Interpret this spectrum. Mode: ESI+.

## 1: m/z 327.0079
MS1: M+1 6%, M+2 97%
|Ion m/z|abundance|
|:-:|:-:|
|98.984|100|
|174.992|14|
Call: The ion is C9H19Cl3O4P+. Estimated probability 0.98. Eluted at 6.6 min. Energy setting: 57.
Structure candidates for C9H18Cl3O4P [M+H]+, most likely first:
  Tris(2-chloropropyl) phosphate, CC(Cl)COP(=O)(OCC(C)Cl)OCC(C)Cl, p=0.13
  Tris(1-chloro-2-propyl)phosphate, CC(CCl)OP(=O)(OC(C)CCl)OC(C)CCl, p=0.07
  something else, p=0.80

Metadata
MS platform: Thermo Q Exactive HF hybrid Orbitrap
Study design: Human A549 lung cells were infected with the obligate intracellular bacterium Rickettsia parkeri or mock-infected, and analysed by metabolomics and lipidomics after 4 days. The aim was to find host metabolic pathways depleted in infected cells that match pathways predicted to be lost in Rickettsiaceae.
Run type: blank
Study: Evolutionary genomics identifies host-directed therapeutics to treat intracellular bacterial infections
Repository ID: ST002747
